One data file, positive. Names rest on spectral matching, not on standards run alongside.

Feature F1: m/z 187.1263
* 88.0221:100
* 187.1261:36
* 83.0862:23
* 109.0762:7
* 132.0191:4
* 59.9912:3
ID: Likely formula C9H18N2S ([M+H]+, ion C9H19N2S+). (p = 0.92). Retention 9.2 min.
Candidates for C9H18N2S [M+H]+, with the chance of each: 23% 3-cyclohexyl-1,1-dimethylthiourea, CN(C)C(=S)NC1CCCCC1; 3% 3-butyl-2,3,6,7-tetrahydro-1,4-thiazepin-5-amine, CCCCC1CSCCC(N)=N1; 74% not listed
Assigned peaks: 187.1261 precursor; 109.0762 C6H9N2+ (C3H10S lost); 88.0221 C3H6NS+ (C6H13N lost); 83.0862 C6H11+

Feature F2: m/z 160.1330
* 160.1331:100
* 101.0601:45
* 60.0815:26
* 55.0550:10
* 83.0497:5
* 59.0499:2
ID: Ion formula C8H18NO2+; adduct and structure open. (p = 1.00). Retention 9.3 min.
Assigned peaks: 160.1331 precursor; 101.0601 C5H9O2+ (C3H9N lost); 83.0497 C5H7O+ (C3H11NO lost); 60.0815 C3H10N+; 59.0499 C3H7O+; 55.0550 C4H7+

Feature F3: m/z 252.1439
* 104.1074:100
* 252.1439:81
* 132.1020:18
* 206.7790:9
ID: Ion formula probably C10H22NO6+. (p = 0.80). Retention 9.4 min.
Assigned peaks: 252.1439 precursor; 132.1020 C6H14NO2+; 104.1074 C5H14NO+

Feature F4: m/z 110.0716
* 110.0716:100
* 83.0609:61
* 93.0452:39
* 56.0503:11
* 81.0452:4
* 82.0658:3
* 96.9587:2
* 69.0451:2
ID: Likely formula C5H7N3 ([M+H]+, ion C5H8N3+). (p = 0.91). Retention 9.4 min.
Candidates for C5H7N3 [M+H]+, with the chance of each: 7% 2-(1H-imidazol-5-yl)ethenamine, NC=Cc1cnc[nH]1; 4% 3,4-diaminopyridine, N=c1cc[nH]cc1N; 89% not listed
Assigned peaks: 110.0716 precursor; 93.0452 C5H5N2+ (NH3 lost); 83.0609 C4H7N2+ (HCN lost); 81.0452 C4H5N2+ (CH3N lost); 56.0503 C3H6N+ (C2H2N2 lost)

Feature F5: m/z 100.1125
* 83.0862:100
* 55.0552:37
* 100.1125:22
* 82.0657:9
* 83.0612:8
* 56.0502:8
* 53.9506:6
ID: Ion formula C6H14N+; adduct and structure open. (p = 1.00). Retention 9.4 min.
Assigned peaks: 100.1125 precursor; 83.0862 C6H11+ (NH3 lost); 56.0502 C3H6N+ (C3H8 lost); 55.0552 C4H7+ (C2H7N lost)

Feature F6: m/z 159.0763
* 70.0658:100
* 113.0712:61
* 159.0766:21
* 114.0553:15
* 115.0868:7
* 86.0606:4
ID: Ion formula C6H11N2O3+; adduct and structure open. Likely class: Carboxylic acids and derivatives. (p = 1.00). Retention 9.6 min.
Assigned peaks: 159.0766 precursor; 115.0868 C5H11N2O+ (CO2 lost); 114.0553 C5H8NO2+ (CH3NO lost); 113.0712 C5H9N2O+ (CH2O2 lost); 70.0658 C4H8N+ (C2H3NO3 lost)

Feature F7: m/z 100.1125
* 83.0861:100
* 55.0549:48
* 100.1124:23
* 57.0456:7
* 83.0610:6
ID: Ion formula C6H14N+; adduct and structure open. (p = 1.00). Retention 9.8 min.
Assigned peaks: 100.1124 precursor; 83.0861 C6H11+ (NH3 lost); 55.0549 C4H7+ (C2H7N lost)

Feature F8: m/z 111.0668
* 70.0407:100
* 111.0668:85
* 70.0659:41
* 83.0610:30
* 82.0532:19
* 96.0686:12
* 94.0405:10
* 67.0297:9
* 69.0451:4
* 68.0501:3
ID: Ion formula C4H7N4+; adduct and structure open. (p = 0.99). Retention 10.2 min.
Assigned peaks: 111.0668 precursor; 94.0405 C4H4N3+ (NH3 lost); 69.0451 C3H5N2+ (CH2N2 lost); 67.0297 C3H3N2+ (CH4N2 lost)

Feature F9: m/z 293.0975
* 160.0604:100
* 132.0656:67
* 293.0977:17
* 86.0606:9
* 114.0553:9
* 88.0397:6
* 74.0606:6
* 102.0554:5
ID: Putatively EDTA (C10H16N2O8, [M+H]+): O=C(O)CN(CCN(CC(=O)O)CC(=O)O)CC(=O)O. Compound class: Organic acids and derivatives > Carboxylic acids and derivatives. Retention 10.6 min.
Assigned peaks: 293.0977 precursor; 160.0604 C6H10NO4+; 132.0656 C5H10NO3+; 114.0553 C5H8NO2+; 102.0554 C4H8NO2+; 88.0397 C3H6NO2+; 86.0606 C4H8NO+; 74.0606 C3H8NO+

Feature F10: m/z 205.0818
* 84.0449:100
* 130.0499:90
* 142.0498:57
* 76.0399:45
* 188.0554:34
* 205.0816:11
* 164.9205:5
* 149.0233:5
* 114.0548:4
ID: C7H12N2O5, seen as [M+H]+. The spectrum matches Glutamylglycine, NC(CCC(=O)NCC(=O)O)C(=O)O (MSI level 2). Compound class: Carboxylic acids and derivatives. Retention 10.7 min.
Assigned peaks: 205.0816 precursor; 188.0554 C7H10NO5+ (NH3 lost); 142.0498 C6H8NO3+ (CH5NO2 lost); 130.0499 C5H8NO3+ (C2H5NO2 lost); 114.0548 C5H8NO2+ (C2H5NO3 lost); 84.0449 C4H6NO+; 76.0399 C2H6NO2+

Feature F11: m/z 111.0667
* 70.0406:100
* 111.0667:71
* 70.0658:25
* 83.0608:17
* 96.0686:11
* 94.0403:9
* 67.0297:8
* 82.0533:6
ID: Ion formula C4H7N4+; adduct and structure open. (p = 0.99). Retention 10.9 min.
Assigned peaks: 111.0667 precursor; 94.0403 C4H4N3+ (NH3 lost); 67.0297 C3H3N2+ (CH4N2 lost)

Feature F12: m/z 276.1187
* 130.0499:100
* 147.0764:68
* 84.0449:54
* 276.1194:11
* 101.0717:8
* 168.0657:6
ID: Ion formula C10H18N3O6+; adduct and structure open. Likely class: Carboxylic acids and derivatives. (p = 1.00). Retention 11.0 min.
Assigned peaks: 276.1194 precursor; 168.0657 C8H10NO3+; 147.0764 C5H11N2O3+; 130.0499 C5H8NO3+; 101.0717 C4H9N2O+; 84.0449 C4H6NO+

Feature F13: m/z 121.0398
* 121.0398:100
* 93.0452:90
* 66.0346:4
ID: Ion formula C6H5N2O+; adduct and structure open. (p = 1.00). Retention 13.2 min.
Candidates for C6H4N2O [M+H]+, with the chance of each: 4% 2-formylpyrrole-1-carbonitrile, N#Cn1cccc1C=O; 4% pyrrolo[1,2-a]imidazol-5-one, O=C1C=Cc2nccn21; 4% 5-formyl-1H-pyrrole-2-carbonitrile, N#Cc1ccc(C=O)[nH]1; 88% not listed
Assigned peaks: 121.0398 precursor; 93.0452 C5H5N2+ (CO lost); 66.0346 C4H4N+ (C2HNO lost)

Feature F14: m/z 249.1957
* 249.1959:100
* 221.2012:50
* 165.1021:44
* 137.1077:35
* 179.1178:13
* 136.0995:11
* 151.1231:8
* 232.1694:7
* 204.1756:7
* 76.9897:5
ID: Ion formula C15H25N2O+; adduct and structure open. (p = 0.95). Retention 13.2 min.
Assigned peaks: 249.1959 precursor; 232.1694 C15H22NO+ (NH3 lost); 221.2012 C14H25N2+ (CO lost); 204.1756 C14H22N+ (CH3NO lost); 179.1178 C10H15N2O+ (C5H10 lost); 165.1021 C9H13N2O+ (C6H12 lost); 151.1231 C9H15N2+ (C6H10O lost); 137.1077 C8H13N2+; 136.0995 C8H12N2+•

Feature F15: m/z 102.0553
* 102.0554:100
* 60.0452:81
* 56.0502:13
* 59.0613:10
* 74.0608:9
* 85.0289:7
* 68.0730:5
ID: Ion formula C4H8NO2+; adduct and structure open. (p = 0.92). Retention 13.7 min.
Assigned peaks: 102.0554 precursor; 85.0289 C4H5O2+ (NH3 lost); 74.0608 C3H8NO+ (CO lost); 60.0452 C2H6NO+ (C2H2O lost); 56.0502 C3H6N+ (CH2O2 lost)

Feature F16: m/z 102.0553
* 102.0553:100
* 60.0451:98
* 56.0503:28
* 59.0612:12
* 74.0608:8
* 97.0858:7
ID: Ion formula C4H8NO2+; adduct and structure open. (p = 0.92). Retention 14.3 min.
Assigned peaks: 102.0553 precursor; 74.0608 C3H8NO+ (CO lost); 60.0451 C2H6NO+ (C2H2O lost); 56.0503 C3H6N+ (CH2O2 lost)

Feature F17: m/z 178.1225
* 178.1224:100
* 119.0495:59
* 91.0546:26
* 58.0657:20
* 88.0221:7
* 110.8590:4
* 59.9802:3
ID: Ion formula C11H16NO+; adduct and structure open. Likely class: Benzene and substituted derivatives. (p = 1.00). Retention 14.5 min.
Candidates for C11H16NO [M]+, with the chance of each: 18% (3-formylphenyl)methyl-trimethylazanium, C[N+](C)(C)Cc1cccc(C=O)c1; 18% (2-formylphenyl)methyl-trimethylazanium, C[N+](C)(C)Cc1ccccc1C=O; 16% trimethyl(phenacyl)azanium, C[N+](C)(C)CC(=O)c1ccccc1; 4% (4-formylphenyl)methyl-trimethylazanium, C[N+](C)(C)Cc1ccc(C=O)cc1; 44% not listed
Assigned peaks: 178.1224 precursor; 119.0495 C8H7O+ (C3H9N lost); 91.0546 C7H7+ (C4H9NO lost); 58.0657 C3H8N+

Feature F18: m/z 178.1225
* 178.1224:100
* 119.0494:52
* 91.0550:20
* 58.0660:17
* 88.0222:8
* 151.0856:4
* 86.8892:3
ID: Ion formula C11H16NO+; adduct and structure open. (p = 1.00). Retention 14.8 min.
Candidates for C11H16NO [M]+, with the chance of each: 18% (3-formylphenyl)methyl-trimethylazanium, C[N+](C)(C)Cc1cccc(C=O)c1; 18% (2-formylphenyl)methyl-trimethylazanium, C[N+](C)(C)Cc1ccccc1C=O; 16% trimethyl(phenacyl)azanium, C[N+](C)(C)CC(=O)c1ccccc1; 4% (4-formylphenyl)methyl-trimethylazanium, C[N+](C)(C)Cc1ccc(C=O)cc1; 44% not listed
Assigned peaks: 178.1224 precursor; 119.0494 C8H7O+ (C3H9N lost); 91.0550 C7H7+ (C4H9NO lost); 58.0660 C3H8N+

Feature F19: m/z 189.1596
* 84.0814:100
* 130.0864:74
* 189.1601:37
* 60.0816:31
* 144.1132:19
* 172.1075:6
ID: Ion formula C9H21N2O2+; adduct and structure open. Likely class: Carboxylic acids and derivatives. (p = 1.00). Retention 14.8 min.
Assigned peaks: 189.1601 precursor; 130.0864 C6H12NO2+ (C3H9N lost); 84.0814 C5H10N+; 60.0816 C3H10N+

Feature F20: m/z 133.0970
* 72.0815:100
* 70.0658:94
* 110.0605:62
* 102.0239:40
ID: Likely formula C5H12N2O2 ([M+H]+, ion C5H13N2O2+). (p = 0.94). Retention 16.0 min.
Candidates for C5H12N2O2 [M+H]+, with the chance of each: 27% Ornithine, NCCCC(N)C(=O)O; 4% N-hydroxy-2-methyl-2-(methylamino)propanamide, CNC(C)(C)C(=O)NO; 69% not listed
Assigned peaks: 72.0815 C4H10N+ (CH3NO2 lost); 70.0658 C4H8N+ (CH5NO2 lost)

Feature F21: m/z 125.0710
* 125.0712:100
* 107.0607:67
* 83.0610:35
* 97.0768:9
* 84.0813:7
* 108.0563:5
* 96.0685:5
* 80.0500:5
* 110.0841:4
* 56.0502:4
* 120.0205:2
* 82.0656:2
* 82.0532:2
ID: Likely formula C6H8N2O ([M+H]+, ion C6H9N2O+). (p = 0.86). Retention 16.3 min.
Assigned peaks: 125.0712 precursor; 107.0607 C6H7N2+ (H2O lost); 97.0768 C5H9N2+ (CO lost); 83.0610 C4H7N2+ (C2H2O lost); 80.0500 C5H6N+ (CH3NO lost); 56.0502 C3H6N+ (C3H3NO lost)

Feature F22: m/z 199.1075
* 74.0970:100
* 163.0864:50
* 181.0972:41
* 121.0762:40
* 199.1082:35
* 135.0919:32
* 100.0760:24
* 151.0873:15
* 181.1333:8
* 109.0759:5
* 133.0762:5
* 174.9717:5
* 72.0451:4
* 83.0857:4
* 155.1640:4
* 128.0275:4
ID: Likely formula C9H14N2O3 ([M+H]+, ion C9H15N2O3+). (p = 0.92). Retention 16.4 min.
Candidates for C9H14N2O3 [M+H]+, with the chance of each: 48% 2-Methyl-3-(2',3',4'-trihydroxybutyl)pyrazine, Cc1nccnc1CC(O)C(O)CO; 9% 4-(6-methylpyrazin-2-yl)butane-1,2,3-triol, Cc1cncc(CC(O)C(O)CO)n1; 43% not listed
Assigned peaks: 199.1082 precursor; 181.0972 C9H13N2O2+ (H2O lost); 163.0864 C9H11N2O+ (2 H2O lost); 151.0873 C8H11N2O+ (CH4O2 lost); 135.0919 C8H11N2+ (CH2O2 + H2O lost); 133.0762 C8H9N2+ (CH6O3 lost); 121.0762 C7H9N2+ (C2H6O3 lost); 109.0759 C6H9N2+ (C3H6O3 lost); 100.0760 C5H10NO+ (C4H5NO2 lost); 83.0857 C6H11+; 74.0970 C4H12N+; 72.0451 C3H6NO+

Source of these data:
Organism: Homo sapiens
Mass spectrometer: Q-Exactive HF
Treatment: before mindfulness training (control)
Time: before training
Project: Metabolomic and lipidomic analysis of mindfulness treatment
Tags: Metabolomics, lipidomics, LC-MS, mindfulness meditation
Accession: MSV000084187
